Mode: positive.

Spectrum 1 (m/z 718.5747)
60.081 6 C3H10N+
86.097 28 C5H12N+
98.984 3
125.000 20 C2H6O4P+
184.073 100 C5H15NO4P+
185.077 4
What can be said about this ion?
[M+H]+ of PC O-32:1, C40H80NO7P (rule-based lipid annotation). Eluted at 5.2 min.

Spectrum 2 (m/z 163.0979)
54.035 100 C3H4N+
56.050 4
66.034 4 C4H4N+
68.050 7 C4H6N+
80.050 3
81.045 63 C4H5N2+
82.053 58
82.066 9 C5H8N+
83.024 13
83.061 47 C4H7N2+
93.045 7 C5H5N2+
94.065 3
95.061 19 C5H7N2+
107.061 9 C6H7N2+
120.056 14 C6H6N3+
120.081 12
121.064 16 C6H7N3+•
121.076 11 C7H9N2+
122.071 69 C6H8N3+
123.066 4 C5H7N4+
123.080 25 C6H9N3+•
123.092 11 C7H11N2+
124.076 7
124.087 14 C6H10N3+
134.071 3
135.091 3
135.104 13
136.087 23 C7H10N3+
136.112 11
140.082 3
146.071 4 C8H8N3+
147.091 13
148.087 27
161.082 10
161.107 10
163.097 84 precursor
Best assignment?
Composition C8H11N4+; not identified further. Estimated probability 1.00. Eluted at 5.2 min.

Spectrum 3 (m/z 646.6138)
55.055 6 C4H7+
56.050 6 C3H6N+
57.071 4 C4H9+
67.055 9 C5H7+
69.070 6 C5H9+
79.055 8 C6H7+
81.070 9 C6H9+
82.066 27 C5H8N+
83.086 4 C6H11+
91.055 3
93.070 6 C7H9+
95.086 8 C7H11+
96.081 6 C6H10N+
107.086 4 C8H11+
121.101 3
252.268 7 C17H34N+
262.252 35 C18H32N+
263.255 6
264.268 100 C18H34N+
265.272 17
280.264 4 C18H34NO+
282.279 12 C18H36NO+
341.302 4
610.593 4
628.602 11 C42H78NO2+
629.607 3
630.616 3
What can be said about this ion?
ceramide; Cer 42:3;O2; C42H79NO3; [M+H]+. Eluted at 5.2 min.

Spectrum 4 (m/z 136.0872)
54.035 13 C3H4N+
55.030 3 C2H3N2+
56.050 22 C3H6N+
67.030 7 C3H3N2+
68.050 23 C4H6N+
69.045 13 C3H5N2+
70.066 7 C4H8N+
80.050 8 C5H6N+
81.045 6 C4H5N2+
81.058 3
82.065 3 C5H8N+
83.061 6 C4H7N2+
91.055 8
93.045 15 C5H5N2+
94.040 3 C4H4N3+
94.053 3
94.065 8 C6H8N+
95.061 51 C5H7N2+
96.045 3
96.056 20 C4H6N3+
96.069 29
97.064 3
97.076 9 C5H9N2+
107.060 6 C6H7N2+
108.056 8 C5H6N3+
108.081 42
109.011 6
109.076 43 C6H9N2+
110.072 17 C5H8N3+
119.035 9
119.060 9 C7H7N2+
120.056 3 C6H6N3+
121.076 6
134.071 23
136.087 100 precursor
What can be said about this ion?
Composition C7H10N3+; not identified further. Estimated probability 0.94. Eluted at 5.2 min.

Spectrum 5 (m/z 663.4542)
57.071 56
91.055 5
147.117 6
233.036 4
251.046 18
327.077 100 C18H16O4P+
328.081 19
383.140 72 C22H24O4P+
384.143 16
439.202 66 C26H32O4P+
440.205 20
495.265 52 C30H40O4P+
496.268 18
551.328 68 C34H48O4P+
552.332 24
553.333 3
607.391 57 C38H56O4P+
608.394 20
609.392 3
663.454 14 precursor
Which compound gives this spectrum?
C42H63O4P, [M+H]+: Tris(2,4-di-tert-butylphenyl)phosphate or an isomer (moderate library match). CC(C)(C)c1ccc(OP(=O)(Oc2ccc(C(C)(C)C)cc2C(C)(C)C)Oc2ccc(C(C)(C)C)cc2C(C)(C)C)c(C(C)(C)C)c1. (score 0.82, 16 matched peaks). Eluted at 5.2 min.

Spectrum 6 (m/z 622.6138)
55.055 5 C4H7+
56.050 5 C3H6N+
57.071 5 C4H9+
67.055 7 C5H7+
69.070 5 C5H9+
79.055 6 C6H7+
81.070 6 C6H9+
82.066 25 C5H8N+
93.070 5 C7H9+
95.086 6 C7H11+
96.081 6 C6H10N+
116.053 3
252.268 7 C17H34N+
262.252 6 C18H32N+
263.255 5
264.268 100 C18H34N+
265.271 19
282.279 10 C18H36NO+
604.602 9 C40H78NO2+
605.604 4
Best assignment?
Head-group and chain ions give ceramide: Cer 18:1;O2/22:0, C40H79NO3, [M+H]+. Eluted at 5.2 min.

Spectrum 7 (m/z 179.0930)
56.014 34 C2H2NO+
56.050 6 C3H6N+
58.066 13 C3H8N+
68.050 18 C4H6N+
69.045 13 C3H5N2+
70.065 9 C4H8N+
83.061 14 C4H7N2+
88.022 35
91.055 19
95.061 44 C5H7N2+
96.056 17 C4H6N3+
96.081 5 C6H10N+
97.040 17 C4H5N2O+
97.076 14 C5H9N2+
98.060 5 C5H8NO+
99.056 11 C4H7N2O+
109.076 10 C6H9N2+
110.072 34 C5H8N3+
111.092 5 C6H11N2+
112.087 9 C5H10N3+
116.053 10
116.972 17
119.049 20
120.056 5 C6H6N3+
121.076 8 C7H9N2+
122.072 12 C6H8N3+
134.071 5 C7H8N3+
136.087 36 C7H10N3+
137.082 100 C6H9N4+
138.102 30
139.098 13
139.988 10
161.083 5 C8H9N4+
164.040 8
177.113 5
179.093 31 precursor
Which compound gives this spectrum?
Ion formula probably C8H11N4O+. Estimated probability 0.84. Eluted at 5.2 min.

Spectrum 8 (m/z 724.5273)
55.055 27 C4H7+
57.034 13 C3H5O+
57.071 24 C4H9+
67.055 63 C5H7+
69.070 31 C5H9+
71.086 17 C5H11+
79.055 51 C6H7+
81.070 55 C6H9+
83.086 16 C6H11+
86.097 29 C5H12N+
91.055 53 C7H7+
93.070 45 C7H9+
95.086 43 C7H11+
97.065 16 C6H9O+
105.070 29 C8H9+
107.086 19 C8H11+
109.101 14 C8H13+
117.070 11 C9H9+
119.086 22 C9H11+
120.966 20
121.101 17 C9H13+
131.085 11 C10H11+
133.101 13 C10H13+
146.982 39
164.008 22
203.180 13 C15H23+
266.283 14
361.273 100 C23H37O3+
362.276 23
363.288 11
364.260 47 C18H39NO4P+
365.262 11
542.492 15
599.500 14
666.481 22
685.434 46
What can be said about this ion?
Composition C41H75NO7P+; not identified further. Likely class: Glycerophospholipids. Estimated probability 1.00. Eluted at 5.2 min.

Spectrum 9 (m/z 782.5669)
55.055 12 C4H7+
56.050 5 C3H6N+
57.071 22 C4H9+
60.082 5 C3H10N+
67.055 16 C5H7+
69.070 14 C5H9+
71.073 19
71.086 13 C5H11+
79.055 5 C6H7+
81.070 15 C6H9+
83.086 11 C6H11+
85.102 8 C6H13+
86.097 100 C5H12N+
87.100 4
93.070 7 C7H9+
95.086 19 C7H11+
97.101 7 C7H13+
98.985 3
107.086 3
109.101 11 C8H13+
121.101 4 C9H13+
125.000 20
146.982 98 C2H5NaO4P+
184.073 85
577.515 4
599.501 26
600.505 11
723.491 22
724.493 9
782.565 17 precursor
What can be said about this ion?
Composition C42H82NNaO8P+; not identified further. Likely class: Glycerophospholipids. Estimated probability 0.95. Eluted at 5.2 min.

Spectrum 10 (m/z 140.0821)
55.055 4 C4H7+
56.050 17 C3H6N+
57.045 13 C2H5N2+
58.029 26 C2H4NO+
58.066 6 C3H8N+
59.061 6 C2H7N2+
68.050 5 C4H6N+
69.045 6 C3H5N2+
70.066 6 C4H8N+
71.061 6 C3H7N2+
72.081 4 C4H10N+
74.097 9
81.045 4
82.065 5 C5H8N+
95.061 8 C5H7N2+
96.081 4
97.076 11 C5H9N2+
98.072 100 C4H8N3+
98.097 8
99.056 23 C4H7N2O+
99.075 4
99.092 7
100.051 4 C3H6N3O+
100.087 5
112.087 6 C5H10N3+
116.972 14
121.076 5
122.071 55 C6H8N3+
123.092 4
138.102 18
140.082 55 precursor
Identity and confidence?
Likely formula C6H9N3O ([M+H]+, ion C6H10N3O+). Estimated probability 0.86. Eluted at 5.2 min.

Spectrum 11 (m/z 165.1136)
54.035 21 C3H4N+
56.050 6 C3H6N+
59.061 6 C2H7N2+
66.034 5 C4H4N+
69.045 5 C3H5N2+
81.045 13 C4H5N2+
82.053 8
82.065 6 C5H8N+
83.024 13
83.061 52 C4H7N2+
84.045 7
95.061 8 C5H7N2+
97.076 5 C5H9N2+
107.061 14 C6H7N2+
109.076 3
120.081 11
122.071 21 C6H8N3+
123.067 3
123.080 7
123.092 11 C7H11N2+
124.051 4
124.087 100 C6H10N3+
125.071 7
125.082 51 C5H9N4+
135.104 11
136.087 5 C7H10N3+
136.112 6
147.092 9
148.087 32 C8H10N3+
149.071 8
163.097 10
165.113 57 precursor
Which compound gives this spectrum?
Composition C8H13N4+; not identified further. Estimated probability 1.00. Eluted at 5.2 min.

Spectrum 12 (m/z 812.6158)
60.081 5 C3H10N+
71.074 4
86.097 29 C5H12N+
98.984 4
125.000 21 C2H6O4P+
184.073 100 C5H15NO4P+
185.077 8
Best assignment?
Fragments are those of a phosphatidylcholine. Mass fits PC 38:3, C46H86NO8P, as [M+H]+. Sum composition; the individual chains are not resolved. Eluted at 5.2 min.

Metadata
Mass spectrometer: Q Exactive Plus
Study design: Large intestine tissue from mice infected with Trypanosoma cruzi (acute stage) or uninfected was profiled by untargeted metabolomics. Infected mice were treated for 10 days with carnitine, benznidazole or vehicle to see how treatment changes the gut metabolome.
Sample metadata: method: C8 reverse phase, positive mode ddMS2, Q Exactive Plus; run type: pooled QC
Project: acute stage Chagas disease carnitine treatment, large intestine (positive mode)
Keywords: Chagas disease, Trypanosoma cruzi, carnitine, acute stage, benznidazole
